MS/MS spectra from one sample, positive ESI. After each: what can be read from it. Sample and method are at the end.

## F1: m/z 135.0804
strong (>30%): 107.049 [C7H7O+ (loss of C2H4)]
medium (5-30%): 71.030 91.054 [C7H7+ (loss of C2H4O)] 135.080 [precursor]
weak (<5%): 79.054 80.035 84.960 107.085 108.053
-> Ion formula C9H11O+; adduct and structure open. Retention time: 236 s.

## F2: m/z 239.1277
strong (>30%): 59.050 [C3H7O+] 105.033 [C7H5O+] 163.076 [C10H11O2+ (loss of C3H8O2)]
medium (5-30%): 89.060 [C4H9O2+] 95.086 [C7H11+]
weak (<5%): 63.032 112.845
-> Likely formula C13H18O4 ([M+H]+, ion C13H19O4+). Retention time: 237 s.
Structure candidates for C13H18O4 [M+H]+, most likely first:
0.14 2-[2-(2-methoxyethoxy)ethoxy]-1-phenylethanone, COCCOCCOCC(=O)c1ccccc1
0.09 1-(2-hydroxypropoxy)propan-2-yl benzoate, CC(O)COCC(C)OC(=O)c1ccccc1
0.77 none of these

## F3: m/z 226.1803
strong (>30%): 81.070 [C6H9+] 163.148 [C12H19+ (loss of CH5NO2)] 180.175 [C12H22N+ (loss of CH2O2)] 226.180 [precursor]
medium (5-30%): 55.055 [C4H7+] 57.070 [C4H9+] 67.055 [C5H7+] 69.070 [C5H9+] 83.086 [C6H11+] 84.960 90.977 93.070 [C7H9+] 95.086 [C7H11+] 97.065 [C6H9O+] 97.101 [C7H13+] 100.075 [C5H10NO+] 107.086 [C8H11+] 121.101 [C9H13+] 124.112 [C8H14N+] 143.997 162.007 173.133 181.159 [C12H21O+ (loss of CH3NO)] 198.186
weak (<5%): 79.054 [C6H7+] 85.065 [C5H9O+] 109.101 [C8H13+] 131.086
-> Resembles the [M+H-H2O]+ spectrum of FA 13:1;O2 (m/z 227.1642); the precursor differs by +HN -O. That gives C13H24NO2+. Probably O replaced by NH (such as acid to amide); the site is not known. The scaffold is a hypothesis. Retention time: 238 s.

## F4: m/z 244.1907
strong (>30%): 180.175 [C12H22N+ (loss of CH2O2 + H2O)] 226.180 [C13H24NO2+ (loss of H2O)]
medium (5-30%): 81.070 [C6H9+] 83.086 [C6H11+] 95.085 [C7H11+] 97.101 [C7H13+] 107.086 [C8H11+] 121.101 [C9H13+] 163.148 [C12H19+ (loss of CH7NO3)] 181.159 [C12H21O+ (loss of CH5NO2)] 198.186 [C12H24NO+ (loss of CH2O2)] 208.170 [C13H22NO+ (loss of 2 H2O)] 226.217 227.184
weak (<5%): 67.055 69.070 [C5H9+] 93.070 [C7H9+] 111.080 173.133 [C13H17+ (loss of H9NO3)]
-> Likely formula C13H25NO3 ([M+H]+, ion C13H26NO3+). Retention time: 238 s.
Structure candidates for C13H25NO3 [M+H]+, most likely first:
0.21 13-amino-13-oxotridecanoic acid, NC(=O)CCCCCCCCCCCC(=O)O (in silico)
0.79 none of these

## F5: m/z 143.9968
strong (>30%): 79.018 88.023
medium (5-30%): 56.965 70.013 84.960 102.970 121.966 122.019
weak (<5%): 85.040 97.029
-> Not annotated. Retention time: 242 s.

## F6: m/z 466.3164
strong (>30%): 319.242 [C24H31+] 337.252 [C24H33O+] 412.285 [C26H38NO3+ (loss of 3 H2O)]
medium (5-30%): 76.040 [C2H6NO2+] 81.070 [C6H9+] 107.086 [C8H11+] 119.086 [C9H11+] 145.101 [C11H13+] 147.117 [C11H15+] 158.081 [C7H12NO3+ (*C(C)CCC(=O)NCC(=O)O)] 159.117 [C12H15+] 185.133 [C14H17+] 199.148 [C15H19+] 209.133 [C16H17+] 211.148 [C16H19+] 213.164 [C16H21+] 223.149 [C17H19+] 225.163 [C17H21+] 227.143 [C16H19O+] 227.178 338.255 413.288 430.295 [C26H40NO4+ (loss of 2 H2O)]
weak (<5%): 95.085 [C7H11+] 131.086 [C10H11+] 133.101 [C10H13+] 171.117 [C13H15+]
-> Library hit: glycocholic acid; C26H43NO6; [M+H]+; CC(CCC(=O)NCC(=O)O)C1CCC2C3C(O)CC4CC(O)CCC4(C)C3CC(O)C12C. Retention time: 244 s.

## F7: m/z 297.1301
strong (>30%): 95.086 [C7H11+] 237.109 [C11H18NaO4+ (loss of C2H4O2)] 297.130 [precursor]
medium (5-30%): 84.960 204.934 232.928 250.938
weak (<5%): 67.055 [C5H7+] 81.070 126.150 155.107 [C9H15O2+] 176.939 215.127 [C11H19O4+ (loss of C2H3NaO2)] 262.928 264.068
-> Likely formula C13H22O6 ([M+Na]+, ion C13H22NaO6+). Likely class: Carboxylic acids and derivatives. Retention time: 246 s.
Structure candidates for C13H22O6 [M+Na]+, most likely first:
0.14 2,2-bis(acetyloxymethyl)pentyl acetate, CCCC(COC(C)=O)(COC(C)=O)COC(C)=O
0.06 4,7-diacetyloxyheptyl acetate, CC(=O)OCCCC(CCCOC(C)=O)OC(C)=O
0.06 (3,5-diacetyloxy-2,4-dimethylpentyl) acetate, CC(=O)OCC(C)C(OC(C)=O)C(C)COC(C)=O
0.06 CCCCC(OC(C)=O)C(COC(C)=O)OC(C)=O (in silico)
0.68 none of these

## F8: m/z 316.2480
strong (>30%): 85.029 [C4H5O2+] 316.248 [precursor]
medium (5-30%): 60.081 [C3H10N+] 257.175 [C14H25O4+ (loss of C3H9N)]
weak (<5%): 155.143 [C10H19O+]
-> [M+H]+ of CAR 10:0, C17H33NO4; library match, given at the level the spectrum supports. Retention time: 247 s.

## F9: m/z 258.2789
strong (>30%): 240.269 [C16H34N+ (loss of H2O)]
medium (5-30%): 55.055 [C4H7+] 57.070 [C4H9+] 69.070 [C5H9+] 83.086 [C6H11+] 97.101 [C7H13+] 241.272 258.279 [precursor]
weak (<5%): 71.086 85.101 111.117
-> Likely formula C16H35NO ([M+H]+, ion C16H36NO+). Retention time: 247 s.
Structure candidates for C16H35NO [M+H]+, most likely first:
0.22 1-aminohexadecan-2-ol, CCCCCCCCCCCCCCC(O)CN
0.03 CCCCCCCCCCCCC(O)CCCN (in silico)
0.75 none of these

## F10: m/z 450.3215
strong (>30%): 76.040 [C2H6NO2+] 321.257 [C24H33+] 339.269 [C24H35O+] 414.301 [C26H40NO3+ (loss of 2 H2O)]
medium (5-30%): 81.070 [C6H9+] 85.065 [C5H9O+] 95.086 [C7H11+] 107.086 [C8H11+] 109.102 [C8H13+] 119.086 [C9H11+] 121.101 [C9H13+] 133.101 [C10H13+] 135.117 [C10H15+] 147.117 [C11H15+] 149.133 [C11H17+] 158.081 [C7H12NO3+ (*C(C)CCC(=O)NCC(=O)O)] 161.133 [C12H17+] 163.111 [C11H15O+] 173.132 [C13H17+] 175.112 [C12H15O+] 175.148 [C13H19+] 177.128 [C12H17O+] 189.164 [C14H21+] 199.148 [C15H19+] 201.164 [C15H21+] 213.164 [C16H21+] 215.179 415.301
-> [M+H]+ of Glycoursodeoxycholic acid (C26H43NO5); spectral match. CC(CCC(=O)NCC(=O)O)C1CCC2C3C(O)CC4CC(O)CCC4(C)C3CCC12C. Retention time: 248 s.

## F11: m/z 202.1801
strong (>30%): 174.185 [C10H24NO+ (loss of CO)] 184.170 [C11H22NO+ (loss of H2O)] 202.180 [precursor]
medium (5-30%): 57.070 [C4H9+] 62.060 [C2H8NO+] 71.086 [C5H11+] 72.045 [C3H6NO+] 156.175 [C10H22N+ (loss of CH2O2)] 175.189
-> Likely formula C11H23NO2 ([M+H]+, ion C11H24NO2+). Likely class: Carboxylic acids and derivatives. Retention time: 249 s.
Structure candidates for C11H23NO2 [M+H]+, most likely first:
0.19 CCCCCCCCN(C=O)CCO (in silico)
0.81 none of these

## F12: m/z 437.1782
strong (>30%): 175.112 [C12H15O+] 235.133 [C14H19O3+] 377.158 [C18H26NaO7+ (loss of C2H4O2)] 437.179 [precursor]
medium (5-30%): 131.086 [C10H11+] 133.101 [C10H13+] 317.134
weak (<5%): 157.101 [C12H13+] 236.135 368.387 378.160
-> Likely formula C20H30O9 ([M+Na]+, ion C20H30NaO9+). Retention time: 251 s.
Structure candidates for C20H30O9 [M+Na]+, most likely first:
0.11 C=C(CCOC(C)=O)CC1CC(OC(C)=O)C(OC(C)=O)C(CCOC(C)=O)O1
0.09 CC(=O)OC(C)CC(CC(CC1CC2CC(CC(=O)O2)O1)OC(C)=O)OC(C)=O (in silico)
0.05 CC(=O)OC(C)CC(CC(CC1CC(OC(C)=O)C=CO1)OC(C)=O)OC(C)=O (in silico)
0.04 C=CC(CC(COC(C)=O)OC(C)=O)OC(C=C)CC(COC(C)=O)OC(C)=O
0.71 none of these

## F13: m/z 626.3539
strong (>30%): 414.300 [C26H40NO3+]
medium (5-30%): 76.040 [C2H6NO2+] 89.060 [C4H9O2+] 107.086 [C8H11+] 119.112 308.979 321.256 339.269 [C24H35O+] 365.990 371.761 415.307 [C23H43O6+] 432.312 [C26H42NO4+]
weak (<5%): 150.057
-> Likely formula C32H51NO11 ([M+H]+, ion C32H52NO11+). Likely class: Steroids and steroid derivatives. Retention time: 251 s.
Structure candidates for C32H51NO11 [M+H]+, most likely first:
0.24 Glycochenodeoxycholic acid 3-glucuronide, CC(CCC(=O)NCC(=O)O)C1CCC2C3C(O)CC4CC(OC5OC(C(=O)O)C(O)C(O)C5O)CCC4(C)C3CCC12C
0.11 CC(CCC(=O)NCC(=O)O)C1CCC2C3CCC4CC(OC5OC(C(=O)O)C(O)C(O)C5O)CCC4(C)C3CC(O)C12C (in silico)
0.65 none of these

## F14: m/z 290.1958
strong (>30%): 71.049 [C4H7O+] 95.086 [C7H11+] 135.117 [C10H15+] 153.128 [C10H17O+]
medium (5-30%): 69.070 [C5H9+] 81.070 [C6H9+] 83.086 [C6H11+] 93.070 [C7H9+] 107.086 [C8H11+] 109.101 [C8H13+] 213.149 [C12H21O3+ (loss of C2H7NO2)]
weak (<5%): 69.099 91.927 97.065 [C6H9O+] 108.088 214.053 258.852
-> Ion formula probably C14H28NO5+. Retention time: 251 s.

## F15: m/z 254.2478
strong (>30%): 236.238 [C16H30N+ (loss of H2O)] 254.248 [precursor]
weak (<5%): 83.086 95.086 134.979 135.116 232.059
-> Ion formula C16H32NO+; adduct and structure open. Retention time: 252 s.

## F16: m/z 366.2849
strong (>30%): 57.034 [C3H5O+] 59.050 [C3H7O+] 157.123 [C9H17O2+]
medium (5-30%): 81.070 [C6H9+] 90.977 93.070 [C7H9+] 97.065 [C6H9O+] 99.080 [C6H11O+] 115.076 [C6H11O2+] 117.091 [C6H13O2+] 183.781 290.354 307.152
-> Likely formula C18H36O6 ([M+NH4]+, ion C18H40NO6+). Retention time: 253 s.
Structure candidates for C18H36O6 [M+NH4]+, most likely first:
0.38 C=CCOCC(C)OCC(C)OCC(C)OCC(C)OCC(C)O
0.17 C=CCOC(C)COC(C)COC(C)COC(C)COC(C)CO
0.16 CC1COC(C)COC(C)COC(C)COC(C)COC(C)CO1
0.29 none of these

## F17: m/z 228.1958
strong (>30%): 67.055 [C5H7+] 81.070 [C6H9+] 83.086 [C6H11+] 95.086 [C7H11+] 109.101 [C8H13+] 163.940 175.148 [C13H19+ (loss of 2 H2O + NH3)] 181.950
medium (5-30%): 55.055 [C4H7+] 55.935 69.070 [C5H9+] 84.960 93.070 [C7H9+] 97.101 [C7H13+] 107.086 [C8H11+] 111.080 [C7H11O+] 119.086 [C9H11+] 121.101 [C9H13+] 123.945 128.951 133.101 [C10H13+ (loss of C3H13NO2)] 137.096 146.962 149.133 [C11H17+ (loss of C2H9NO2)] 151.148 [C11H19+ (loss of C2H7NO2)] 177.019 186.957 193.158 [C13H21O+ (loss of H2O + NH3)]
-> Ion formula C13H26NO2+; adduct and structure open. Retention time: 253 s.

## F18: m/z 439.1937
strong (>30%): 319.152 [C16H24NaO5+] 379.173 [C18H28NaO7+ (loss of C2H4O2)] 439.194 [precursor]
medium (5-30%): 71.908 73.065 [C4H9O+] 84.886 119.086 [C9H11+] 123.081 [C8H11O+] 340.874
-> Likely formula C20H32O9 ([M+Na]+, ion C20H32NaO9+). Retention time: 253 s.
Structure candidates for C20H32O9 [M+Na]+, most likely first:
0.06 CC(=O)OC(C)C1OC2(CCCC2)OC(C(OC(C)=O)C(C)(C)O)C1OC(C)=O
0.04 CCCCC(OC(C)=O)C(OC(C)=O)C(OC(C)=O)C(CCCC=O)OC(C)=O
0.90 none of these

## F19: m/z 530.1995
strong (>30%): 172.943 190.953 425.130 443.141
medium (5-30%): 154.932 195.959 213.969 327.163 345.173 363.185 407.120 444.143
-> Unassigned. Retention time: 253 s.

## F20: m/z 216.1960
strong (>30%): 174.185 [C10H24NO+ (loss of C2H2O)]
medium (5-30%): 87.044 [C4H7O2+] 156.175 [C10H22N+ (loss of C2H4O2)] 175.189 198.185 [C12H24NO+ (loss of H2O)] 216.196 [precursor]
-> Likely formula C12H25NO2 ([M+H]+, ion C12H26NO2+). Retention time: 256 s.
Structure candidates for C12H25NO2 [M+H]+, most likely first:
0.20 CCCCCCCCN(CCO)C(C)=O (in silico)
0.80 none of these

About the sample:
Organism: Homo sapiens
Acquired on: Q Exactive
Preparation in this study: DDA LC-MS/MS on Q Exactive; plasma (NIST SRM 1950) alone or spiked with PEG or swab extract.
Treatment: spiked with swab extract
Method: DDA, Q Exactive
Material: plasma (NIST SRM 1950)
Data set: KendrickMassFilter EvaluationDataset PUBLIC
Repository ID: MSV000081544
